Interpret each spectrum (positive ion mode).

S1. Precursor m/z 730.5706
592.5651 7 C38H74NO3+
591.5649 18
590.5605 7 C35H77NO3P+
589.5460 16
587.5399 12
440.2693 6
423.2399 6
392.2912 7 C20H43NO4P+
364.2984 7 C26H38N+
364.2731 7
340.2892 32
339.2938 57
338.2741 7
337.2752 45 C24H35N+•
324.1501 6
307.3628 8
307.2930 8
279.1520 5
251.1295 7
203.1420 6 C14H19O+
193.0824 7
185.0774 10
184.0736 100
165.1653 14
137.0651 5
126.1243 6
110.1052 6
97.1012 9 C7H13+
-> Ion formula C41H81NO7P+; adduct and structure open. Class: Glycerophospholipids. RT = 11.2 min

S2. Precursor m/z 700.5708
683.5753 4
682.5584 5 C40H76NO7+
521.5117 5
520.5064 16 C34H66NO2+
504.5154 2
502.4959 9 C34H64NO+
490.5038 3
337.2749 3
283.2839 2
282.2788 13 C18H36NO+
265.2712 20
264.2679 100 C18H34N+
256.2651 2
252.2671 9 C17H34N+
-> Level 3: HexCer 18:1;O2/16:0 | C40H77NO8 | [M+H]+. Double-bond positions are not determined. RT = 11.2 min

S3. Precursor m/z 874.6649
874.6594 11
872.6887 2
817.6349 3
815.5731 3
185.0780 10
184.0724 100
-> [M+H]+ of PC O-44:7, C52H92NO7P (rule-based lipid annotation). Sum composition; the individual chains are not resolved. RT = 11.2 min

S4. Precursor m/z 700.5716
683.5834 3
682.5629 4
681.4765 4
521.5133 7
520.5083 13 C34H66NO2+
505.5208 3
504.5235 3
490.4940 5
364.2705 5
340.2961 3
339.2849 10
337.2726 11 C21H37O3+
313.2552 3
283.2890 4
282.3175 3
282.2782 13 C18H36NO+
266.2923 4
265.2737 16
264.2682 100 C18H34N+
256.2607 3
252.2760 4
237.1088 4
223.0968 4
184.0741 8
123.1191 3
119.0885 8
111.0436 3
99.0482 3
-> Head-group and chain ions give hexosylceramide: HexCer 18:1;O2/16:0, C40H77NO8, [M+H]+. RT = 11.3 min

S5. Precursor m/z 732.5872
669.5770 6
592.5800 7
591.5690 14 C39H75O3+
589.5490 9
505.4250 5
462.2991 6
393.2958 6
392.2924 14 C27H38NO+
371.1801 7
356.1918 6
340.2938 18
339.2859 47
338.2902 6
337.2696 16
307.2937 12
295.3204 12
289.2477 6
265.2502 6
254.1103 6
247.2363 12
237.1506 6
223.0919 7
184.0724 100
166.0929 6
138.1353 5
124.0420 8
123.0775 7
93.0823 6
-> Precursor ion composition C41H83NO7P+; no structure assigned. RT = 11.4 min

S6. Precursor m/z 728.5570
725.5920 6
666.4831 7 C38H69NO6P+
590.5507 7
589.5638 14
585.5403 9
435.1979 6
393.2851 8
392.2902 6 C20H43NO4P+
390.2677 10
385.1734 7
363.2888 23 C23H39O3+
341.2978 11
340.2927 6
339.2900 65 C24H37N+•
338.2756 22
337.2715 100 C21H37O3+
329.1595 5
311.1991 5 C21H27O2+
271.2494 5
261.2531 10
255.1205 6
253.2690 7
208.1037 5
207.1053 9
184.0720 12
181.0828 6
121.1007 7 C9H13+
97.1062 6
-> Ion formula C41H79NO7P+; adduct and structure open. RT = 11.4 min

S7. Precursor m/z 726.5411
724.5288 18
681.4796 15
663.4545 9
585.5330 9 C36H74O3P+
392.2892 20
391.2761 12
390.2755 12 C20H41NO4P+
365.3076 14 C26H39N+•
364.2849 17
363.2886 21 C23H39O3+
363.2562 9
361.2701 19
339.2883 48 C21H39O3+
338.2766 19
337.2733 100 C21H37O3+
322.1750 9
305.2807 9
294.3170 9
285.1844 10 C19H25O2+
224.1450 9
209.0824 8
185.0764 13
184.0721 70
181.0852 12 C10H13O3+
137.0554 20
135.1099 9
120.9592 26
101.0593 9 C5H9O2+
-> Ion formula C41H77NO7P+; adduct and structure open. Class: Glycerophospholipids. RT = 11.4 min

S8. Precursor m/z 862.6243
846.6269 3
845.6194 10 C46H87NO12+•
844.6126 17 C46H86NO12+
794.5978 3
682.5562 4
540.5320 4
523.5250 3
522.5171 10
521.5098 33
520.5068 98 C34H66NO2+
504.5145 4
503.4969 6
502.4972 22 C34H64NO+
490.4974 5 C33H64NO+
283.2821 3
282.2780 19 C18H36NO+
265.2722 19
264.2675 100 C18H34N+
252.2698 4
184.0731 7
-> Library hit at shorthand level: Hex2Cer 18:1;O2/16:0 | C46H87NO13 | [M+H]+. Double-bond positions are not determined. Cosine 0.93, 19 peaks. RT = 11.5 min

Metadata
Species: Homo sapiens
MS platform: maXis
Clinical group: cystic fibrosis
Material: sputum
Extract: ethyl acetate and methanol
Method: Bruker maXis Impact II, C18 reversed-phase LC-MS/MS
Study: Longitudinal CF Sputum Samples
Tags: Cystic Fibrosis
